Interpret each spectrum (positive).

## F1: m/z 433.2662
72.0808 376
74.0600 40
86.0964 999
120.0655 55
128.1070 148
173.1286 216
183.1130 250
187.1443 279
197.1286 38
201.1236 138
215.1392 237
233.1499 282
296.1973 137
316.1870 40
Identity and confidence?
Likely formula C19H36N4O7 ([M+H]+, ion C19H37N4O7+). Retention 171 s.
Peak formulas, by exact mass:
- 72.0808 C4H10N+
- 86.0964 C5H12N+
- 120.0655 C4H10NO3+
- 128.1070 C7H14NO+
- 173.1286 C8H17N2O2+
- 183.1130 C9H15N2O2+
- 187.1443 C9H19N2O2+
- 201.1236 C9H17N2O3+
- 215.1392 C10H19N2O3+
- 233.1499 C10H21N2O4+
- 296.1973 C15H26N3O3+
- 316.1870 C14H26N3O5+

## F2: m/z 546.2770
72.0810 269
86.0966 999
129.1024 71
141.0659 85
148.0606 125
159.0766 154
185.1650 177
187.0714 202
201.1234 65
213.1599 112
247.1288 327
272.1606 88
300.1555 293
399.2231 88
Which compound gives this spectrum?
Likely formula C23H39N5O10 ([M+H]+, ion C23H40N5O10+). Class: Carboxylic acids and derivatives. Retention 162 s.
Structure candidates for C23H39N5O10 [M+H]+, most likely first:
- CCC(C)C(NC(=O)C(CCC(=O)O)NC(=O)CN)C(=O)NC(C(=O)NC(CCC(=O)O)C(=O)O)C(C)C (in silico), p=0.13
- other, p=0.87
Peak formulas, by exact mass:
- 72.0810 C4H10N+
- 86.0966 C5H12N+
- 129.1024 C6H13N2O+
- 141.0659 C6H9N2O2+
- 148.0606 C5H10NO4+
- 159.0766 C6H11N2O3+
- 185.1650 C10H21N2O+
- 187.0714 C7H11N2O4+
- 201.1234 C9H17N2O3+
- 213.1599 C11H21N2O2+
- 247.1288 C10H19N2O5+
- 272.1606 C12H22N3O4+
- 300.1555 C13H22N3O5+

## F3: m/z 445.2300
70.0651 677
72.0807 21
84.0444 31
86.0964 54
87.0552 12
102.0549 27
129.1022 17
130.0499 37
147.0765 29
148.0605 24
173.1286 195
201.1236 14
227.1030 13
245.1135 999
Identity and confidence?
Likely formula C19H32N4O8 ([M+H]+, ion C19H33N4O8+). Class: Polypeptides. Retention 164 s.
Peak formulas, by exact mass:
- 70.0651 C4H8N+
- 86.0964 C5H12N+
- 173.1286 C8H17N2O2+
- 245.1135 C10H17N2O5+

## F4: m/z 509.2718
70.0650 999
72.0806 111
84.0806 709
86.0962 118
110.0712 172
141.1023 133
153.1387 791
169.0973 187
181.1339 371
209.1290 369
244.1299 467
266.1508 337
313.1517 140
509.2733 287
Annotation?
Likely formula C23H36N6O7 ([M+H]+, ion C23H37N6O7+). Class: Polypeptides. Retention 157 s.
Peak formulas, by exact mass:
- 70.0650 C4H8N+
- 72.0806 C4H10N+
- 84.0806 C5H10N+
- 86.0962 C5H12N+
- 110.0712 C5H8N3+
- 141.1023 C7H13N2O+
- 153.1387 C9H17N2+
- 169.0973 C8H13N2O2+
- 181.1339 C10H17N2O+
- 209.1290 C11H17N2O2+
- 244.1299 C10H18N3O4+
- 509.2733 C23H37N6O7+ precursor

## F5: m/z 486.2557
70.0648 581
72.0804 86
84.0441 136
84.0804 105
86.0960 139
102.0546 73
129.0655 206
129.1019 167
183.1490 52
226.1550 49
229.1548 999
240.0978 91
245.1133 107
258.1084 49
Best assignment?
Ion formula C21H36N5O8+; adduct and structure open. Retention 157 s.
Peak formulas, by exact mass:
- 70.0648 C4H8N+
- 72.0804 C4H10N+
- 84.0441 C4H6NO+
- 84.0804 C5H10N+
- 86.0960 C5H12N+
- 102.0546 C4H8NO2+
- 129.0655 C5H9N2O2+
- 129.1019 C6H13N2O+
- 183.1490 C10H19N2O+
- 226.1550 C11H20N3O2+
- 229.1548 C11H21N2O3+
- 240.0978 C10H14N3O4+
- 245.1133 C10H17N2O5+
- 258.1084 C10H16N3O5+

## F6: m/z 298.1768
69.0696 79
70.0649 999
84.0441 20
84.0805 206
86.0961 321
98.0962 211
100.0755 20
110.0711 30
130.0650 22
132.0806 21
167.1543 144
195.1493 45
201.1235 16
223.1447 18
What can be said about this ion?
Likely formula C14H23N3O4 ([M+H]+, ion C14H24N3O4+). Retention 166 s.
Peak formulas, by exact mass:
- 69.0696 C5H9+
- 70.0649 C4H8N+
- 84.0805 C5H10N+
- 86.0961 C5H12N+
- 98.0962 C6H12N+
- 167.1543 C10H19N2+
- 195.1493 C11H19N2O+

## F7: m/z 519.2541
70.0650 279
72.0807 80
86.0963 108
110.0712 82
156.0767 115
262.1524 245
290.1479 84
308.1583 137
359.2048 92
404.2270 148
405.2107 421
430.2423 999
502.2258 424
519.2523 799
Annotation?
Likely formula C22H36N6O7 ([M+Na]+, ion C22H36N6NaO7+). Class: Polypeptides. Retention 163 s.
Peak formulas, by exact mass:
- 70.0650 C4H8N+
- 72.0807 C4H10N+
- 86.0963 C5H12N+
- 110.0712 C5H8N3+
- 156.0767 C6H10N3O2+
- 262.1524 C12H21N3NaO2+
- 290.1479 C13H21N3NaO3+
- 308.1583 C13H23N3NaO4+
- 404.2270 C18H31N5NaO4+
- 430.2423 C20H33N5NaO4+ loss of C2H3NO3
- 502.2258 C22H33N5NaO7+ loss of NH3
- 519.2523 C22H36N6NaO7+ precursor

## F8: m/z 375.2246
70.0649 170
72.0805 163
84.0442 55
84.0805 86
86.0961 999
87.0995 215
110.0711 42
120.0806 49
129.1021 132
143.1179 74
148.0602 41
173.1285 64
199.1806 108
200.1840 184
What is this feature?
Likely formula C16H30N4O6 ([M+H]+, ion C16H31N4O6+). Class: Polypeptides. Retention 158 s.
Peak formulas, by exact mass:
- 70.0649 C4H8N+
- 72.0805 C4H10N+
- 84.0442 C4H6NO+
- 84.0805 C5H10N+
- 86.0961 C5H12N+
- 110.0711 C5H8N3+
- 120.0806 C8H10N+
- 129.1021 C6H13N2O+
- 143.1179 C7H15N2O+
- 148.0602 C5H10NO4+
- 173.1285 C8H17N2O2+
- 199.1806 C11H23N2O+

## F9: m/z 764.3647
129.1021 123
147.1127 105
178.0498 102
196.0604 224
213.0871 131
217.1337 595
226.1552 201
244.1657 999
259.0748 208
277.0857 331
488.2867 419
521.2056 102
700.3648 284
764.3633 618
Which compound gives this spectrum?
Likely formula C35H53N7O10S ([M+H]+, ion C35H54N7O10S+). Class: Polypeptides. Retention 159 s.
Structure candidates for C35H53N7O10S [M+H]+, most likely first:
- CS(=O)CCC(NC(=O)C(N)CCC(=O)O)C(=O)N1CCCC1C(=O)NC(Cc1ccccc1)C(=O)N1CCCC1C(=O)NC(CCCCN)C(=O)O (in silico), p=0.23
- other, p=0.77
Peak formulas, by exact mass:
- 129.1021 C6H13N2O+
- 147.1127 C6H15N2O2+
- 213.0871 C9H13N2O4+
- 217.1337 C13H17N2O+
- 226.1552 C11H20N3O2+
- 244.1657 C11H22N3O3+
- 521.2056 C24H33N4O7S+
- 700.3648 C34H50N7O9+ loss of CH4OS
- 764.3633 C35H54N7O10S+ precursor

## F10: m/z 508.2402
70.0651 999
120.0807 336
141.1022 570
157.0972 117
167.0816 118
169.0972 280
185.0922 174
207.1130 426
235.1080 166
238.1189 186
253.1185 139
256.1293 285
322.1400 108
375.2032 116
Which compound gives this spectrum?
Likely formula C23H33N5O8 ([M+H]+, ion C23H34N5O8+). Class: Polypeptides. Retention 168 s.
Structure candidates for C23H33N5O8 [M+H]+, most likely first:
- CC(N)C(=O)N1CCCC1C(=O)NC(CO)C(=O)NC(Cc1ccccc1)C(=O)NC(CO)C(=O)O (in silico), p=0.20
- other, p=0.80
Peak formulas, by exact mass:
- 70.0651 C4H8N+
- 120.0807 C8H10N+
- 141.1022 C7H13N2O+
- 157.0972 C7H13N2O2+
- 167.0816 C8H11N2O2+
- 169.0972 C8H13N2O2+
- 185.0922 C8H13N2O3+
- 207.1130 C11H15N2O2+
- 235.1080 C12H15N2O3+
- 238.1189 C11H16N3O3+
- 253.1185 C12H17N2O4+
- 256.1293 C11H18N3O4+
- 322.1400 C15H20N3O5+
- 375.2032 C19H27N4O4+

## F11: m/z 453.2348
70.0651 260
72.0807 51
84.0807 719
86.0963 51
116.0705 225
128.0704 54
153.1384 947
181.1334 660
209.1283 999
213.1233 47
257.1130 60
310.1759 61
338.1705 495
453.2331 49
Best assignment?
Likely formula C21H32N4O7 ([M+H]+, ion C21H33N4O7+). Class: Polypeptides. Retention 163 s.
Peak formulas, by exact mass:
- 70.0651 C4H8N+
- 72.0807 C4H10N+
- 84.0807 C5H10N+
- 86.0963 C5H12N+
- 116.0705 C5H10NO2+
- 128.0704 C6H10NO2+
- 153.1384 C9H17N2+
- 181.1334 C10H17N2O+
- 209.1283 C11H17N2O2+
- 213.1233 C10H17N2O3+
- 257.1130 C11H17N2O5+
- 310.1759 C15H24N3O4+
- 338.1705 C16H24N3O5+
- 453.2331 C21H33N4O7+ precursor

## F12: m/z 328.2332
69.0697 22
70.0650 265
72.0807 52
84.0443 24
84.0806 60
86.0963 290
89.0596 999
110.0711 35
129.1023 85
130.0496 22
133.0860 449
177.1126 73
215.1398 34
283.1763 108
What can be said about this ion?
Ion formula C14H34NO7+; adduct and structure open. Class: Organooxygen compounds. Retention 162 s.
Peak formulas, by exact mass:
- 89.0596 C4H9O2+
- 177.1126 C8H17O4+
- 283.1763 C12H27O7+ loss of C2H7N

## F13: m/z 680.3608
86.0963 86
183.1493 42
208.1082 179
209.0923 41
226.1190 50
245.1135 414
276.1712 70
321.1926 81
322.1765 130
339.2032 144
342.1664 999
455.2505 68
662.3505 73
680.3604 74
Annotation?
Likely formula C31H49N7O10 ([M+H]+, ion C31H50N7O10+). Class: Polypeptides. Retention 167 s.
Peak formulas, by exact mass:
- 86.0963 C5H12N+
- 183.1493 C10H19N2O+
- 208.1082 C10H14N3O2+
- 209.0923 C10H13N2O3+
- 226.1190 C10H16N3O3+
- 276.1712 C15H22N3O2+
- 321.1926 C16H25N4O3+
- 339.2032 C16H27N4O4+
- 455.2505 C21H35N4O7+
- 662.3505 C31H48N7O9+ loss of H2O
- 680.3604 C31H50N7O10+ precursor

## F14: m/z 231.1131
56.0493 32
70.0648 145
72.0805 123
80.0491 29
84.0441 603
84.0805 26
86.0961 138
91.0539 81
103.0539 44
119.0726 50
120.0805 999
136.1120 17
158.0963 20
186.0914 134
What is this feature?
Ion formula C13H15N2O2+; adduct and structure open. Class: Carboxylic acids and derivatives. Retention 157 s.
Peak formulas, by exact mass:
- 70.0648 C4H8N+
- 72.0805 C4H10N+
- 84.0441 C4H6NO+
- 91.0539 C7H7+
- 103.0539 C8H7+
- 120.0805 C8H10N+
- 186.0914 C12H12NO+ loss of CH3NO

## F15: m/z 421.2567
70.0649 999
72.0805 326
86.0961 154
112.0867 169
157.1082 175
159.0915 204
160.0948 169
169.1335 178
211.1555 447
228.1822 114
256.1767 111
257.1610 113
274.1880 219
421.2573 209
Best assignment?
Likely formula C20H32N6O4 ([M+H]+, ion C20H33N6O4+). Class: Polypeptides. Retention 160 s.
Structure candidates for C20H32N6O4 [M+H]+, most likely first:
- Arg-Val-Phe, CC(C)C(NC(=O)C(N)CCCN=C(N)N)C(=O)NC(Cc1ccccc1)C(=O)O, p=0.49
- other, p=0.51
Peak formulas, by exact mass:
- 70.0649 C4H8N+
- 72.0805 C4H10N+
- 86.0961 C5H12N+
- 112.0867 C5H10N3+
- 157.1082 C6H13N4O+
- 159.0915 C10H11N2+
- 169.1335 C9H17N2O+
- 211.1555 C10H19N4O+
- 228.1822 C10H22N5O+
- 256.1767 C11H22N5O2+
- 257.1610 C11H21N4O3+
- 274.1880 C11H24N5O3+
- 421.2573 C20H33N6O4+ precursor

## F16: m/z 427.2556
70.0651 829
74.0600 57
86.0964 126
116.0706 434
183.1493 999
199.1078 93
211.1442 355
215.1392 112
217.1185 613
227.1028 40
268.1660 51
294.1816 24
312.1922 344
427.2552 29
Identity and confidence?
Likely formula C20H34N4O6 ([M+H]+, ion C20H35N4O6+). Retention 169 s.
Peak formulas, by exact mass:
- 70.0651 C4H8N+
- 74.0600 C3H8NO+
- 86.0964 C5H12N+
- 116.0706 C5H10NO2+
- 183.1493 C10H19N2O+
- 199.1078 C9H15N2O3+
- 211.1442 C11H19N2O2+
- 215.1392 C10H19N2O3+
- 217.1185 C9H17N2O4+
- 227.1028 C10H15N2O4+
- 268.1660 C13H22N3O3+
- 312.1922 C15H26N3O4+
- 427.2552 C20H35N4O6+ precursor

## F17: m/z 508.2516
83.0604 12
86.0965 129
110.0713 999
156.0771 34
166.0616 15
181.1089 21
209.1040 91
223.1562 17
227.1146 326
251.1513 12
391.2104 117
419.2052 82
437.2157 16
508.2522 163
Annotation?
Likely formula C22H33N7O7 ([M+H]+, ion C22H34N7O7+). Class: Polypeptides. Retention 160 s.
Structure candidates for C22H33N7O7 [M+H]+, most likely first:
- CCC(C)C(NC(=O)CNC(=O)C1CCC(=O)N1)C(=O)NC(Cc1cnc[nH]1)C(=O)NC(C)C(=O)O (in silico), p=0.21
- other, p=0.79
Peak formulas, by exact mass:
- 86.0965 C5H12N+
- 110.0713 C5H8N3+
- 209.1040 C9H13N4O2+
- 227.1146 C9H15N4O3+
- 508.2522 C22H34N7O7+ precursor

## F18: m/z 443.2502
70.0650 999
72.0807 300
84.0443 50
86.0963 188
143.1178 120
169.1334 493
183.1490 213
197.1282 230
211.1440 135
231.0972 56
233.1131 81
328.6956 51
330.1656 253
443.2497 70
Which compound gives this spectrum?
Ion formula C20H35N4O7+; adduct and structure open. May be an in-source fragment. Retention 156 s.
Peak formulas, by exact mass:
- 70.0650 C4H8N+
- 72.0807 C4H10N+
- 84.0443 C4H6NO+
- 86.0963 C5H12N+
- 143.1178 C7H15N2O+
- 169.1334 C9H17N2O+
- 183.1490 C10H19N2O+
- 197.1282 C10H17N2O2+
- 211.1440 C11H19N2O2+
- 231.0972 C9H15N2O5+
- 233.1131 C9H17N2O5+
- 330.1656 C14H24N3O6+
- 443.2497 C20H35N4O7+ precursor

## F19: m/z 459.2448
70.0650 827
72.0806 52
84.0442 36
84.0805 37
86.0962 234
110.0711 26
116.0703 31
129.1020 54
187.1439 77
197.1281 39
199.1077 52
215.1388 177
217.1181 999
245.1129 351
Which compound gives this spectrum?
Ion formula C20H35N4O8+; adduct and structure open. Class: Polypeptides. Retention 155 s.
Peak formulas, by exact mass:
- 70.0650 C4H8N+
- 72.0806 C4H10N+
- 86.0962 C5H12N+
- 129.1020 C6H13N2O+
- 187.1439 C9H19N2O2+
- 199.1077 C9H15N2O3+
- 215.1388 C10H19N2O3+
- 217.1181 C9H17N2O4+
- 245.1129 C10H17N2O5+

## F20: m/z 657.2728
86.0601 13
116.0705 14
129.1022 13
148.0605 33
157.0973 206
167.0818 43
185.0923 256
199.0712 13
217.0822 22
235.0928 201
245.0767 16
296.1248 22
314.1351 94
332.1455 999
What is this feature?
Ion formula C27H41N6O13+; adduct and structure open. Class: Peptidomimetics. Retention 162 s.
Peak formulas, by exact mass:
- 157.0973 C7H13N2O2+
- 167.0818 C8H11N2O2+
- 185.0923 C8H13N2O3+
- 314.1351 C13H20N3O6+
- 332.1455 C13H22N3O7+

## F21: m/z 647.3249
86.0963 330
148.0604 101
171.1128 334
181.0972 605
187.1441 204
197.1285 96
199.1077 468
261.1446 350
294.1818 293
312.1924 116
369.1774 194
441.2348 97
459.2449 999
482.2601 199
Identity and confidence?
Likely formula C27H46N6O12 ([M+H]+, ion C27H47N6O12+). Class: Polypeptides. Retention 166 s.
Peak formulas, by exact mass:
- 86.0963 C5H12N+
- 148.0604 C5H10NO4+
- 171.1128 C8H15N2O2+
- 181.0972 C9H13N2O2+
- 187.1441 C9H19N2O2+
- 197.1285 C10H17N2O2+
- 199.1077 C9H15N2O3+
- 294.1818 C15H24N3O3+
- 312.1924 C15H26N3O4+
- 369.1774 C16H25N4O6+

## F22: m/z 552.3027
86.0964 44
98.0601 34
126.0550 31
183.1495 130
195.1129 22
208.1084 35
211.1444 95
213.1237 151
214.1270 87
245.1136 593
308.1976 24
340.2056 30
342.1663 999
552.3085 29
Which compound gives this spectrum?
Likely formula C26H41N5O8 ([M+H]+, ion C26H42N5O8+). Class: Polypeptides. Retention 167 s.
Peak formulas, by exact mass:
- 86.0964 C5H12N+
- 183.1495 C10H19N2O+
- 211.1444 C11H19N2O2+
- 213.1237 C10H17N2O3+
- 245.1136 C10H17N2O5+
- 342.1663 C15H24N3O6+
- 552.3085 C26H42N5O8+ precursor

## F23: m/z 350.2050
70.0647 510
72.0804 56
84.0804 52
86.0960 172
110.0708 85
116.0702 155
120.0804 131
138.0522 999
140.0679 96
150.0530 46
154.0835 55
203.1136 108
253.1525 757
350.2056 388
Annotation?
Likely formula C16H29N3O4 ([M+Na]+, ion C16H29N3NaO4+). Class: Carboxylic acids and derivatives. Retention 168 s.
Structure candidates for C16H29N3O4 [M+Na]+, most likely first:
- Val-Leu-Pro, CC(C)CC(NC(=O)C(N)C(C)C)C(=O)N1CCCC1C(=O)O, p=0.22
- Val-Ile-Pro, CCC(C)C(NC(=O)C(N)C(C)C)C(=O)N1CCCC1C(=O)O, p=0.14
- other, p=0.64
Peak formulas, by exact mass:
- 70.0647 C4H8N+
- 72.0804 C4H10N+
- 84.0804 C5H10N+
- 86.0960 C5H12N+
- 110.0708 C5H8N3+
- 116.0702 C5H10NO2+
- 120.0804 C8H10N+
- 138.0522 C5H9NNaO2+
- 140.0679 C5H11NNaO2+
- 150.0530 C6H9NNaO2+
- 154.0835 C6H13NNaO2+
- 253.1525 C11H22N2NaO3+ loss of C5H7NO
- 350.2056 C16H29N3NaO4+ precursor

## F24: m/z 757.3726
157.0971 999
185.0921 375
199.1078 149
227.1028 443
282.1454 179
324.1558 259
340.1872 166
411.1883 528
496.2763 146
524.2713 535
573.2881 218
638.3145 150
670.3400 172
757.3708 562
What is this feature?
Likely formula C32H52N8O13 ([M+H]+, ion C32H53N8O13+). Class: Polypeptides. Retention 170 s.
Peak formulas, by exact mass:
- 157.0971 C7H13N2O2+
- 185.0921 C8H13N2O3+
- 199.1078 C9H15N2O3+
- 638.3145 C28H44N7O10+
- 670.3400 C29H48N7O11+ loss of C3H5NO2
- 757.3708 C32H53N8O13+ precursor

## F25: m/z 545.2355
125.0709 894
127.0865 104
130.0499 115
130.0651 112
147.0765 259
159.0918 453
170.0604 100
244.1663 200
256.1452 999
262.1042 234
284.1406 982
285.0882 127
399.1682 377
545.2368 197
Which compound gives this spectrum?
Likely formula C25H32N6O8 ([M+H]+, ion C25H33N6O8+). Class: Polypeptides. Retention 156 s.
Structure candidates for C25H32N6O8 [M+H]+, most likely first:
- NC(=O)CCC(NC(=O)C(CC(=O)O)NC(=O)C(Cc1c[nH]c2ccccc12)NC(=O)C1CCCN1)C(=O)O (in silico), p=0.21
- other, p=0.79
Peak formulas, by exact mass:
- 125.0709 C6H9N2O+
- 127.0865 C6H11N2O+
- 130.0499 C5H8NO3+
- 130.0651 C9H8N+
- 147.0765 C5H11N2O3+
- 159.0918 C10H11N2+
- 170.0604 C11H8NO+
- 244.1663 C11H22N3O3+
- 256.1452 C15H18N3O+
- 262.1042 C9H16N3O6+
- 545.2368 C25H33N6O8+ precursor

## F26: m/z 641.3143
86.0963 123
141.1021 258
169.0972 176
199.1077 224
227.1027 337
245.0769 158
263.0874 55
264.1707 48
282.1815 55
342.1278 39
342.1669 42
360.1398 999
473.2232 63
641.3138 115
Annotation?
Likely formula C28H44N6O11 ([M+H]+, ion C28H45N6O11+). Retention 169 s.
Peak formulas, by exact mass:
- 86.0963 C5H12N+
- 141.1021 C7H13N2O+
- 169.0972 C8H13N2O2+
- 199.1077 C9H15N2O3+
- 227.1027 C10H15N2O4+
- 264.1707 C14H22N3O2+
- 282.1815 C14H24N3O3+
- 342.1669 C15H24N3O6+
- 360.1398 C14H22N3O8+
- 473.2232 C20H33N4O9+
- 641.3138 C28H45N6O11+ precursor

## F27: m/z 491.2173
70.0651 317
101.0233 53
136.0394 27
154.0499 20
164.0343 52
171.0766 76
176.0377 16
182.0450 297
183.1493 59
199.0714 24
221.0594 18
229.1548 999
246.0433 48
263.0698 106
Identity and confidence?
Ion formula C20H35N4O8S+; adduct and structure open. Class: Polypeptides. Retention 159 s.
Peak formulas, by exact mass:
- 70.0651 C4H8N+
- 101.0233 C4H5O3+
- 164.0343 C8H6NO3+
- 171.0766 C7H11N2O3+
- 182.0450 C8H8NO4+
- 183.1493 C10H19N2O+
- 229.1548 C11H21N2O3+
- 246.0433 C9H12NO5S+

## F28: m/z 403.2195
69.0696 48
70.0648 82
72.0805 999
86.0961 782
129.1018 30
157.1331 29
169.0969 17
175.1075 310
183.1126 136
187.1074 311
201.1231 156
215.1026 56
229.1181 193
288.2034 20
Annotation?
Likely formula C17H30N4O7 ([M+H]+, ion C17H31N4O7+). Class: Polypeptides. Retention 159 s.
Peak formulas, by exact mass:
- 69.0696 C5H9+
- 70.0648 C4H8N+
- 72.0805 C4H10N+
- 86.0961 C5H12N+
- 175.1075 C7H15N2O3+
- 183.1126 C9H15N2O2+
- 187.1074 C8H15N2O3+
- 201.1231 C9H17N2O3+
- 215.1026 C9H15N2O4+
- 229.1181 C10H17N2O4+

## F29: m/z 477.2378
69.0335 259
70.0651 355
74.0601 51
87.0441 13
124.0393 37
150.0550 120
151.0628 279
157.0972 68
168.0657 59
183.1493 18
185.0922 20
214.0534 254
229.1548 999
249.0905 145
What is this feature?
Ion formula C20H37N4O7S+; adduct and structure open. Class: Polypeptides. Retention 167 s.
Peak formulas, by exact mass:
- 69.0335 C4H5O+
- 70.0651 C4H8N+
- 74.0601 C3H8NO+
- 150.0550 C8H8NO2+
- 151.0628 C8H9NO2+•
- 157.0972 C7H13N2O2+
- 168.0657 C8H10NO3+
- 214.0534 C9H12NO3S+
- 229.1548 C11H21N2O3+

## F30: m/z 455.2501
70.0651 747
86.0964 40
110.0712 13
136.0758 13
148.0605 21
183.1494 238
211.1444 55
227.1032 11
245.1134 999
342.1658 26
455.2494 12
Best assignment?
Ion formula C21H35N4O7+; adduct and structure open. Class: Polypeptides. Retention 155 s.
Peak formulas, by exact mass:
- 70.0651 C4H8N+
- 86.0964 C5H12N+
- 183.1494 C10H19N2O+
- 211.1444 C11H19N2O2+
- 245.1134 C10H17N2O5+
- 455.2494 C21H35N4O7+ precursor

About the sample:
Sample origin: Burkholderia
Instrument: Orbitrap ID-X
Study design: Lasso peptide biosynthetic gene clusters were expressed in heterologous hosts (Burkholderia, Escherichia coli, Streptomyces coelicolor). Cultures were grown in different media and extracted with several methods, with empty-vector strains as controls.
Extract: XAD resin
Medium: M20
Method: Orbitrap ID-X LC-MS/MS
Title: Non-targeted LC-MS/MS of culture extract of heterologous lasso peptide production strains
